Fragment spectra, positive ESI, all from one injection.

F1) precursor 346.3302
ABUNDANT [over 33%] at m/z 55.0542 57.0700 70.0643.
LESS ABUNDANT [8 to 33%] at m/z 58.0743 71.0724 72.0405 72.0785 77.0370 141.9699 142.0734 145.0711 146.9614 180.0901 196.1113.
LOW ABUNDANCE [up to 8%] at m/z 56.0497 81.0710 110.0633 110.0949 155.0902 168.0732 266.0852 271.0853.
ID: Composition C20H44NO3+; not identified further. Class: Fatty Acyls. Estimated probability 0.93. It comes off at 136 s.
Chance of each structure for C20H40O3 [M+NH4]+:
- Glycol stearate, CCCCCCCCCCCCCCCCCC(=O)OCCO 22%
- ethyl 10-hydroxyoctadecanoate, CCCCCCCCC(O)CCCCCCCCC(=O)OCC 6%
- ethyl 12-hydroxyoctadecanoate, CCCCCCC(O)CCCCCCCCCCC(=O)OCC 5%
- 15-hydroxyicosanoic acid, CCCCCC(O)CCCCCCCCCCCCCC(=O)O 3%
- not listed 64%
Peaks:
- 55.0542 C4H7+
- 56.0497 C3H6N+
- 57.0700 C4H9+
- 70.0643 C4H8N+
- 77.0370 C6H5+
- 81.0710 C6H9+
- 110.0949 C7H12N+

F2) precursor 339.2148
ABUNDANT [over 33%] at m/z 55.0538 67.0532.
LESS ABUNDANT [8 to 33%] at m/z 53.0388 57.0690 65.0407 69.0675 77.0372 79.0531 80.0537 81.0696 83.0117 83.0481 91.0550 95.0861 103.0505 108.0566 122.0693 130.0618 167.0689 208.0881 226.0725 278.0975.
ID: Composition C19H31O5+; not identified further. Estimated probability 0.95. It comes off at 141 s.
Peaks:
- 53.0388 C4H5+
- 55.0538 C4H7+
- 57.0690 C4H9+
- 67.0532 C5H7+
- 77.0372 C6H5+
- 79.0531 C6H7+
- 81.0696 C6H9+
- 83.0117 C4H3O2+
- 83.0481 C5H7O+
- 91.0550 C7H7+
- 95.0861 C7H11+
- 167.0689 C9H11O3+ (C10H20O2 lost)

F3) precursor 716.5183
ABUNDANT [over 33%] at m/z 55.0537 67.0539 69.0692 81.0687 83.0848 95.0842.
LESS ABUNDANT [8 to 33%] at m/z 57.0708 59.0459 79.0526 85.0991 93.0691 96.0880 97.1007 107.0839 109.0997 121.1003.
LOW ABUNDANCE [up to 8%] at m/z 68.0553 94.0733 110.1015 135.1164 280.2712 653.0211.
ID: Ion formula probably C39H75NO8P+. Class: Glycerophospholipids. Estimated probability 0.85. It comes off at 142 s.
Peaks:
- 55.0537 C4H7+
- 57.0708 C4H9+
- 67.0539 C5H7+
- 69.0692 C5H9+
- 79.0526 C6H7+
- 81.0687 C6H9+
- 83.0848 C6H11+
- 93.0691 C7H9+
- 95.0842 C7H11+
- 97.1007 C7H13+
- 107.0839 C8H11+
- 109.0997 C8H13+
- 121.1003 C9H13+
- 135.1164 C10H15+

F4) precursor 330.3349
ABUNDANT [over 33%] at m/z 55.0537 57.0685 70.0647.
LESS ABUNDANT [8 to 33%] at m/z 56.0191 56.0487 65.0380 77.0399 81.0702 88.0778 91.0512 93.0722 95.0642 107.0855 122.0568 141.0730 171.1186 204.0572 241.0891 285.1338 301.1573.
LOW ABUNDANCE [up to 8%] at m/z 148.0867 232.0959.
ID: Composition C20H44NO2+; not identified further. Class: Fatty Acyls. Estimated probability 0.97. It comes off at 152 s.
Peaks:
- 55.0537 C4H7+
- 57.0685 C4H9+
- 65.0380 C5H5+
- 81.0702 C6H9+
- 107.0855 C8H11+

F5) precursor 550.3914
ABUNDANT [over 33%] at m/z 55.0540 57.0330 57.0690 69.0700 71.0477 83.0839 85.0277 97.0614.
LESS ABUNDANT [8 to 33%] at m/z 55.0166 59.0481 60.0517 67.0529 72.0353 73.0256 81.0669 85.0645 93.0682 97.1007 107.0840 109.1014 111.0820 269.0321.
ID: Likely formula C28H52O9 ([M+NH4]+, ion C28H56NO9+). Estimated probability 0.97. It comes off at 159 s.
Peaks:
- 55.0166 C3H3O+
- 55.0540 C4H7+
- 57.0330 C3H5O+
- 57.0690 C4H9+
- 59.0481 C3H7O+
- 67.0529 C5H7+
- 69.0700 C5H9+
- 71.0477 C4H7O+
- 83.0839 C6H11+
- 85.0277 C4H5O2+
- 85.0645 C5H9O+
- 93.0682 C7H9+
- 97.1007 C7H13+
- 107.0840 C8H11+
- 109.1014 C8H13+

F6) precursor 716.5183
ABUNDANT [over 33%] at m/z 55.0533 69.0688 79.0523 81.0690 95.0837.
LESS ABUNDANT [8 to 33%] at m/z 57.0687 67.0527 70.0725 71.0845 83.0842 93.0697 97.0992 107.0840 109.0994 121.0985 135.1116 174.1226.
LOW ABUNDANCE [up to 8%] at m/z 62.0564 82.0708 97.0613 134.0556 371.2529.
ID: Ion formula probably C39H75NO8P+. Class: Glycerophospholipids. Estimated probability 0.85. It comes off at 167 s.
Peaks:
- 55.0533 C4H7+
- 57.0687 C4H9+
- 67.0527 C5H7+
- 69.0688 C5H9+
- 71.0845 C5H11+
- 79.0523 C6H7+
- 81.0690 C6H9+
- 83.0842 C6H11+
- 93.0697 C7H9+
- 95.0837 C7H11+
- 107.0840 C8H11+
- 109.0994 C8H13+
- 371.2529 C17H40O6P+

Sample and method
Sample origin: Antarctic bacteria
Acquired on: Agilent QTOF
Medium: IMA
Project: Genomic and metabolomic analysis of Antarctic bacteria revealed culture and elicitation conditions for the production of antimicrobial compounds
Tags: Metabolome, Antarctic, Bacteria
MassIVE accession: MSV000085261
